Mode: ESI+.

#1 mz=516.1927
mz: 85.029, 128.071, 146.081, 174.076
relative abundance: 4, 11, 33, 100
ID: Ion formula probably C19H34NO15+. Retention time: 1.9 min.
Peak formulas, by exact mass: 174.076 C7H12NO4+; 146.081 C6H12NO3+; 128.071 C6H10NO2+; 85.029 C4H5O2+

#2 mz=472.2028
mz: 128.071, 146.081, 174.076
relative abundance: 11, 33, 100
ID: Ion formula probably C18H34NO13+. Retention time: 1.9 min.
Peak formulas, by exact mass: 174.076 C7H12NO4+; 146.081 C6H12NO3+; 128.071 C6H10NO2+

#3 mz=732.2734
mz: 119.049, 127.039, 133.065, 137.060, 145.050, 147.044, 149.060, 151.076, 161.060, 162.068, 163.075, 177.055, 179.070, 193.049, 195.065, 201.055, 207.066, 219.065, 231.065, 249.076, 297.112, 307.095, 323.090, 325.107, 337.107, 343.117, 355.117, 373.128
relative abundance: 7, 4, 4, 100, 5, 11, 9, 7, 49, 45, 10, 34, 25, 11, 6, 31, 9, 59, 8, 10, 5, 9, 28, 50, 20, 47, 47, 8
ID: C32H46NO18+; most likely C32H42O18 as [M+NH4]+. No structure assigned. Retention time: 1.9 min.
Peak formulas, by exact mass: 373.128 C20H21O7+; 355.117 C20H19O6+; 343.117 C19H19O6+; 337.107 C20H17O5+; 325.107 C19H17O5+; 297.112 C18H17O4+; 249.076 C13H13O5+; 231.065 C13H11O4+; 219.065 C12H11O4+; 207.066 C11H11O4+; 201.055 C12H9O3+; 195.065 C10H11O4+; 193.049 C10H9O4+; 179.070 C10H11O3+; 177.055 C10H9O3+; 163.075 C10H11O2+; 162.068 C10H10O2+•; 161.060 C10H9O2+; 151.076 C9H11O2+; 149.060 C9H9O2+; 147.044 C9H7O2+; 145.050 C6H9O4+; 137.060 C8H9O2+; 133.065 C9H9O+; 127.039 C6H7O3+; 119.049 C8H7O+

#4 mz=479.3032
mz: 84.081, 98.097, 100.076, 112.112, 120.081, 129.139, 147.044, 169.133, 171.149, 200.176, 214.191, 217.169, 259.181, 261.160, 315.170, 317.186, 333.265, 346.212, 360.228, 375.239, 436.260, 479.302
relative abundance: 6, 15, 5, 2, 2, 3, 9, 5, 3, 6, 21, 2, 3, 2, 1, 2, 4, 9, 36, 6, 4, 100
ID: C28H39N4O3+; most likely C28H38N4O3 as [M+H]+. No structure assigned. Retention time: 1.9 min.
Peak formulas, by exact mass: 479.302 C28H39N4O3+ (precursor); 436.260 C26H34N3O3+ (loss of C2H5N); 375.239 C20H31N4O3+; 360.228 C20H30N3O3+; 346.212 C19H28N3O3+; 333.265 C19H33N4O+; 317.186 C18H25N2O3+; 315.170 C18H23N2O3+; 261.160 C15H21N2O2+; 259.181 C16H23N2O+; 214.191 C11H24N3O+; 200.176 C10H22N3O+; 171.149 C9H19N2O+; 169.133 C9H17N2O+; 147.044 C9H7O2+; 129.139 C7H17N2+; 120.081 C8H10N+; 112.112 C7H14N+; 100.076 C5H10NO+; 98.097 C6H12N+; 84.081 C5H10N+
Possible structures for C28H38N4O3 [M+H]+ (probability): 16% O=C1CC(c2ccccc2)NCCCNCCCCN(C(=O)C=Cc2ccc(O)cc2)CCCN1 (in silico); 3% O=C1CC(c2ccccc2)NCCCNCCCCN(C(=O)C=Cc2cccc(O)c2)CCCN1 (in silico); 81% other

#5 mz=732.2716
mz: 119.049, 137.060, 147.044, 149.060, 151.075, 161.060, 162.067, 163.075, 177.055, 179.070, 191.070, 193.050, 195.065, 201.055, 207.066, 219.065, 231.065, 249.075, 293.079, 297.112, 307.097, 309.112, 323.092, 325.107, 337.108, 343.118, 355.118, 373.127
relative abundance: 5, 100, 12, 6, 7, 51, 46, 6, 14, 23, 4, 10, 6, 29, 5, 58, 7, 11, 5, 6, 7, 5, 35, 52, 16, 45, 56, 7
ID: C32H46NO18+; most likely C32H42O18 as [M+NH4]+. No structure assigned. Retention time: 3.4 min.
Peak formulas, by exact mass: 355.118 C20H19O6+; 343.118 C19H19O6+; 337.108 C20H17O5+; 325.107 C19H17O5+; 323.092 C19H15O5+; 309.112 C19H17O4+; 307.097 C19H15O4+; 297.112 C18H17O4+; 231.065 C13H11O4+; 219.065 C12H11O4+; 207.066 C11H11O4+; 201.055 C12H9O3+; 195.065 C10H11O4+; 193.050 C10H9O4+; 191.070 C11H11O3+; 179.070 C10H11O3+; 177.055 C10H9O3+; 163.075 C10H11O2+; 162.067 C10H10O2+•; 161.060 C10H9O2+; 151.075 C9H11O2+; 149.060 C9H9O2+; 147.044 C9H7O2+; 137.060 C8H9O2+; 119.049 C8H7O+

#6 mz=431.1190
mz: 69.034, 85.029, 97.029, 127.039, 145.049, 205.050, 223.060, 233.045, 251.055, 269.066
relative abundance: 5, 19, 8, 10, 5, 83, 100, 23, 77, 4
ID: Ion formula C18H23O12+; adduct and structure open. Retention time: 3.5 min.
Peak formulas, by exact mass: 269.066 C12H13O7+; 251.055 C12H11O6+; 233.045 C12H9O5+; 223.060 C11H11O5+; 205.050 C11H9O4+; 145.049 C6H9O4+; 127.039 C6H7O3+; 97.029 C5H5O2+; 85.029 C4H5O2+; 69.034 C4H5O+

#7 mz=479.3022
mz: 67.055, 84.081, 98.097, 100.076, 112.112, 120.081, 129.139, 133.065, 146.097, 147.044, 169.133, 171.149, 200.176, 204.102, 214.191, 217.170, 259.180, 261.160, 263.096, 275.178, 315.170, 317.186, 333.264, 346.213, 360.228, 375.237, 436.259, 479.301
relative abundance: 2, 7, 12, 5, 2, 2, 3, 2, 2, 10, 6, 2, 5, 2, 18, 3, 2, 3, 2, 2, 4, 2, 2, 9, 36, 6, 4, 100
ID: C28H39N4O3+; most likely C28H38N4O3 as [M+H]+. No structure assigned. Retention time: 3.7 min.
Peak formulas, by exact mass: 479.301 C28H39N4O3+ (precursor); 436.259 C26H34N3O3+ (loss of C2H5N); 360.228 C20H30N3O3+; 346.213 C19H28N3O3+; 317.186 C18H25N2O3+; 315.170 C18H23N2O3+; 261.160 C15H21N2O2+; 259.180 C16H23N2O+; 217.170 C14H21N2+; 214.191 C11H24N3O+; 204.102 C12H14NO2+; 200.176 C10H22N3O+; 171.149 C9H19N2O+; 169.133 C9H17N2O+; 147.044 C9H7O2+; 146.097 C10H12N+; 133.065 C9H9O+; 129.139 C7H17N2+; 120.081 C8H10N+; 112.112 C7H14N+; 100.076 C5H10NO+; 98.097 C6H12N+; 84.081 C5H10N+; 67.055 C5H7+
Possible structures for C28H38N4O3 [M+H]+ (probability): 16% O=C1CC(c2ccccc2)NCCCNCCCCN(C(=O)C=Cc2ccc(O)cc2)CCCN1 (in silico); 3% O=C1CC(c2ccccc2)NCCCNCCCCN(C(=O)C=Cc2cccc(O)c2)CCCN1 (in silico); 81% other

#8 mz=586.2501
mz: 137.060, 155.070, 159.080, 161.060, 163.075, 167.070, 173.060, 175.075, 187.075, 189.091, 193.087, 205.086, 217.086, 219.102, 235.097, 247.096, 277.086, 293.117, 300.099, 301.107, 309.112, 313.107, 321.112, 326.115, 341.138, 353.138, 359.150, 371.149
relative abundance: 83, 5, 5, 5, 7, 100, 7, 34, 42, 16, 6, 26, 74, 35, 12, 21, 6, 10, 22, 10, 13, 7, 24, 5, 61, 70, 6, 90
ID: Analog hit: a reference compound | COc1cc(C(O)C2COC(c3ccc(OC4OC(CO)C(O)C(O)C4O)c(OC)c3)C2CO)ccc1O | [M+NH4]+ | delta +30.0106 | +CH2O. Ion C27H40NO13+, neutral C27H36O13. Treat the relationship as a lead only. Retention time: 3.8 min.
Peak formulas, by exact mass: 359.150 C20H23O6+; 321.112 C20H17O4+; 313.107 C18H17O5+; 309.112 C19H17O4+; 301.107 C17H17O5+; 300.099 C17H16O5+•; 293.117 C19H17O3+; 277.086 C18H13O3+; 247.096 C14H15O4+; 235.097 C13H15O4+; 219.102 C13H15O3+; 217.086 C13H13O3+; 205.086 C12H13O3+; 189.091 C12H13O2+; 187.075 C12H11O2+; 175.075 C11H11O2+; 173.060 C11H9O2+; 167.070 C9H11O3+; 163.075 C10H11O2+; 161.060 C10H9O2+; 159.080 C11H11O+; 155.070 C8H11O3+; 137.060 C8H9O2+

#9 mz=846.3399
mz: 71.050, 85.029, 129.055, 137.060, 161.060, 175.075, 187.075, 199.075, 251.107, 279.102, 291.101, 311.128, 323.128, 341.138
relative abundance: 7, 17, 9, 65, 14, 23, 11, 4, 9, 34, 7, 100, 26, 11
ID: C38H56NO20+; most likely C38H52O20 as [M+NH4]+. No structure assigned. Retention time: 3.9 min.
Peak formulas, by exact mass: 341.138 C20H21O5+; 323.128 C20H19O4+; 311.128 C19H19O4+; 291.101 C19H15O3+; 279.102 C18H15O3+; 251.107 C17H15O2+; 199.075 C13H11O2+; 187.075 C12H11O2+; 175.075 C11H11O2+; 161.060 C10H9O2+; 137.060 C8H9O2+; 129.055 C6H9O3+; 85.029 C4H5O2+; 71.050 C4H7O+

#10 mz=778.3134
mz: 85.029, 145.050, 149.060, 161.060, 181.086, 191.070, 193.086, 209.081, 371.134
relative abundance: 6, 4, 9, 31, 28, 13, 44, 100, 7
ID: C34H52NO19+; most likely C34H48O19 as [M+NH4]+. No structure assigned. Retention time: 3.9 min.
Peak formulas, by exact mass: 371.134 C17H23O9+; 209.081 C11H13O4+; 193.086 C11H13O3+; 191.070 C11H11O3+; 181.086 C10H13O3+; 161.060 C10H9O2+; 149.060 C9H9O2+; 145.050 C6H9O4+; 85.029 C4H5O2+

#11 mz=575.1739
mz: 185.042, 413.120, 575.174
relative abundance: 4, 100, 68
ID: C26H32NaO13+; most likely C26H32O13 as [M+Na]+. No structure assigned. Retention time: 4.0 min.
Peak formulas, by exact mass: 575.174 C26H32NaO13+ (precursor); 413.120 C20H22NaO8+; 185.042 C6H10NaO5+

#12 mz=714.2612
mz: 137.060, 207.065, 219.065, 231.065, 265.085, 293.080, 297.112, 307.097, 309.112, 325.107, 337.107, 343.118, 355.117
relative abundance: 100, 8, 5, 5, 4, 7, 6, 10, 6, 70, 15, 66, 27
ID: C32H44NO17+; most likely C32H40O17 as [M+NH4]+. No structure assigned. Retention time: 4.0 min.
Peak formulas, by exact mass: 355.117 C20H19O6+; 343.118 C19H19O6+; 337.107 C20H17O5+; 325.107 C19H17O5+; 309.112 C19H17O4+; 307.097 C19H15O4+; 297.112 C18H17O4+; 293.080 C18H13O4+; 231.065 C13H11O4+; 219.065 C12H11O4+; 207.065 C11H11O4+; 137.060 C8H9O2+

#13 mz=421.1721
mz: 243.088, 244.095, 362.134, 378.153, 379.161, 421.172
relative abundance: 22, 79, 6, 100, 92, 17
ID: C19H25N4O7+; most likely C19H24N4O7 as [M+H]+. No structure assigned. Retention time: 4.0 min.
Peak formulas, by exact mass: 421.172 C19H25N4O7+ (precursor); 379.161 C17H23N4O6+ (loss of C2H2O); 378.153 C17H22N4O6+•; 362.134 C17H20N3O6+ (loss of C2H5NO); 244.095 C12H12N4O2+•; 243.088 C12H11N4O2+
Possible structures for C19H24N4O7 [M+H]+ (probability): 20% CC(=O)N1c2cc(C)c(C)cc2N(CC(O)C(O)C(O)CO)c2[nH]c(=O)[nH]c(=O)c21 (in silico); 80% other

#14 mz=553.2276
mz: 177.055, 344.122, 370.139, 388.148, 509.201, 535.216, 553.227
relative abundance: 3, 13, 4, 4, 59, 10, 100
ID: C26H34N4NaO8+; most likely C26H34N4O8 as [M+Na]+. No structure assigned. Retention time: 4.1 min.
Peak formulas, by exact mass: 553.227 C26H34N4NaO8+ (precursor); 535.216 C26H32N4NaO7+ (loss of H2O); 509.201 C24H30N4NaO7+ (loss of C2H4O); 388.148 C17H23N3NaO6+; 344.122 C15H19N3NaO5+; 177.055 C10H9O3+

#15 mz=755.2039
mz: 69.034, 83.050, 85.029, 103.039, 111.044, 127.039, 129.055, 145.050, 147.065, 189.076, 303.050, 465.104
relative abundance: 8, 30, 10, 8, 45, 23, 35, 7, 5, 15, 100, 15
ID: C33H39O20+; most likely C33H38O20 as [M+H]+. No structure assigned. Class: Flavonoids. Retention time: 4.1 min.
Peak formulas, by exact mass: 465.104 C21H21O12+; 303.050 C15H11O7+; 189.076 C8H13O5+; 147.065 C6H11O4+; 145.050 C6H9O4+; 129.055 C6H9O3+; 127.039 C6H7O3+; 111.044 C6H7O2+; 103.039 C4H7O3+; 85.029 C4H5O2+; 83.050 C5H7O+; 69.034 C4H5O+

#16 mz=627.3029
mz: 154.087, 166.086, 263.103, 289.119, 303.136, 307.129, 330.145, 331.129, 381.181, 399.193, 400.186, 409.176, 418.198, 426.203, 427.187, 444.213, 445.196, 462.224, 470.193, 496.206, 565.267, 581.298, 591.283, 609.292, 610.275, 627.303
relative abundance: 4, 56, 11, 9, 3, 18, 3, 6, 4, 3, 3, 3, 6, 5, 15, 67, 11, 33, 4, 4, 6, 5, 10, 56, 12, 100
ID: Ion formula probably C32H43N4O9+. Retention time: 4.2 min.
Peak formulas, by exact mass: 627.303 C32H43N4O9+ (precursor); 610.275 C32H40N3O9+ (loss of NH3); 609.292 C32H41N4O8+ (loss of H2O); 591.283 C32H39N4O7+ (loss of 2 H2O); 581.298 C31H41N4O7+ (loss of CH2O2); 565.267 C30H37N4O7+ (loss of C2H6O2); 470.193 C24H28N3O7+; 462.224 C23H32N3O7+; 444.213 C23H30N3O6+; 427.187 C23H27N2O6+; 426.203 C23H28N3O5+; 418.198 C21H28N3O6+; 409.176 C23H25N2O5+; 381.181 C22H25N2O4+; 331.129 C17H19N2O5+; 330.145 C17H20N3O4+; 307.129 C15H19N2O5+; 289.119 C15H17N2O4+; 263.103 C13H15N2O4+; 166.086 C9H12NO2+; 154.087 C8H12NO2+

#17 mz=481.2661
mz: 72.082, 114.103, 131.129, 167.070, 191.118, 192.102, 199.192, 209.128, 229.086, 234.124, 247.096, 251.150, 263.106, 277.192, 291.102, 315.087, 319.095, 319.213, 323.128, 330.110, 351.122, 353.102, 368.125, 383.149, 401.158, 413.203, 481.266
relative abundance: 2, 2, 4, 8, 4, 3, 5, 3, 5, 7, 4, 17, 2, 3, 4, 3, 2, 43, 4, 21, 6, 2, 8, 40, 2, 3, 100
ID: C23H37N4O7+; most likely C23H36N4O7 as [M+H]+. No structure assigned. Retention time: 4.2 min.
Peak formulas, by exact mass: 481.266 C23H37N4O7+ (precursor); 413.203 C18H29N4O7+ (loss of C5H8); 323.128 C20H19O4+; 319.213 C17H27N4O2+; 277.192 C16H25N2O2+; 251.150 C12H19N4O2+; 247.096 C14H15O4+; 234.124 C12H16N3O2+; 229.086 C14H13O3+; 209.128 C11H17N2O2+; 199.192 C10H23N4+; 192.102 C11H14NO2+; 191.118 C11H15N2O+; 167.070 C9H11O3+; 131.129 C5H15N4+; 114.103 C5H12N3+; 72.082 C4H10N+

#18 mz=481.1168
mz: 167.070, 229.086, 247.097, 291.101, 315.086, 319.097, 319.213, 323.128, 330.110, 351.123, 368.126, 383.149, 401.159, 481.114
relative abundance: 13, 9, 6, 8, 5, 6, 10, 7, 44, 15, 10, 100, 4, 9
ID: Ion formula C22H25O10S+; adduct and structure open. Retention time: 4.2 min.
Peak formulas, by exact mass: 481.114 C22H25O10S+ (precursor); 401.159 C22H25O7+ (loss of SO3); 383.149 C22H23O6+ (loss of H2O4S); 368.126 C21H20O6+•; 351.123 C21H19O5+; 330.110 C18H18O6+•; 323.128 C20H19O4+; 319.097 C20H15O4+; 315.086 C17H15O6+; 291.101 C19H15O3+; 247.097 C14H15O4+; 229.086 C14H13O3+; 167.070 C9H11O3+

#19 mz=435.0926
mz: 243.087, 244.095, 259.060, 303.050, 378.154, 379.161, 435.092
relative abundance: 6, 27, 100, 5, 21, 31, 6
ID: Ion formula C20H19O11+; adduct and structure open. Retention time: 4.3 min.
Peak formulas, by exact mass: 435.092 C20H19O11+ (precursor); 303.050 C15H11O7+; 259.060 C14H11O5+

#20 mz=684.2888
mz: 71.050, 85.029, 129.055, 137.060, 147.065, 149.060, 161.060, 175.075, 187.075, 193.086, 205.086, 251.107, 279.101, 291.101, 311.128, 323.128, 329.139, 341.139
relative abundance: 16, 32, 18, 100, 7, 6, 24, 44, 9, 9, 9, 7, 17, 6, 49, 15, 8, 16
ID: C32H46NO15+; most likely C32H42O15 as [M+NH4]+. No structure assigned. Class: 2-arylbenzofuran flavonoids. Retention time: 4.3 min.
Peak formulas, by exact mass: 341.139 C20H21O5+; 329.139 C19H21O5+; 323.128 C20H19O4+; 311.128 C19H19O4+; 291.101 C19H15O3+; 279.101 C18H15O3+; 251.107 C17H15O2+; 205.086 C12H13O3+; 193.086 C11H13O3+; 187.075 C12H11O2+; 175.075 C11H11O2+; 161.060 C10H9O2+; 149.060 C9H9O2+; 147.065 C6H11O4+; 137.060 C8H9O2+; 129.055 C6H9O3+; 85.029 C4H5O2+; 71.050 C4H7O+
Possible structures for C32H42O15 [M+NH4]+ (probability): 6% COc1cc(C2Oc3c(OC)cc(C=CCOC4OC(COC5OC(C)C(O)C(O)C5O)C(O)C(O)C4O)cc3C2CO)ccc1O (in silico); 4% COc1cc(C2Oc3c(OC)cc(C=CCOC4OC(CO)C(O)C(O)C4O)cc3C2COC2OC(C)C(O)C(O)C2O)ccc1O (in silico); 90% other

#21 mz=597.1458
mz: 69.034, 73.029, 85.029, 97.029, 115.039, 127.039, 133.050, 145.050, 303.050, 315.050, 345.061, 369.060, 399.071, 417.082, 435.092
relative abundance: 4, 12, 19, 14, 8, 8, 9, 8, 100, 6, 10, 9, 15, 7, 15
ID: Ion formula C26H29O16+; adduct and structure open. Class: Flavonoids. Retention time: 4.3 min.
Peak formulas, by exact mass: 435.092 C20H19O11+; 417.082 C20H17O10+; 399.071 C20H15O9+; 369.060 C19H13O8+; 345.061 C17H13O8+; 315.050 C16H11O7+; 303.050 C15H11O7+; 145.050 C6H9O4+; 133.050 C5H9O4+; 127.039 C6H7O3+; 115.039 C5H7O3+; 97.029 C5H5O2+; 85.029 C4H5O2+; 73.029 C3H5O2+; 69.034 C4H5O+

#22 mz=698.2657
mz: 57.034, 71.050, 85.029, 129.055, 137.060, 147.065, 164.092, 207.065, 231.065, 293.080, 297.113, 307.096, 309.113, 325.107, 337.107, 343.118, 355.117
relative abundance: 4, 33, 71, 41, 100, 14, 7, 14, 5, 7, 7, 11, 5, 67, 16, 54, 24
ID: C32H44NO16+; most likely C32H40O16 as [M+NH4]+. No structure assigned. Retention time: 4.4 min.
Peak formulas, by exact mass: 355.117 C20H19O6+; 343.118 C19H19O6+; 337.107 C20H17O5+; 325.107 C19H17O5+; 309.113 C19H17O4+; 307.096 C19H15O4+; 297.113 C18H17O4+; 293.080 C18H13O4+; 231.065 C13H11O4+; 207.065 C11H11O4+; 164.092 C6H14NO4+; 147.065 C6H11O4+; 137.060 C8H9O2+; 129.055 C6H9O3+; 85.029 C4H5O2+; 71.050 C4H7O+; 57.034 C3H5O+

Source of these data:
Organism: Asplenium musifolium
MS platform: Orbitrap Fusion
Material: leaf
Setting: botanical garden, adult live plants
Dataset: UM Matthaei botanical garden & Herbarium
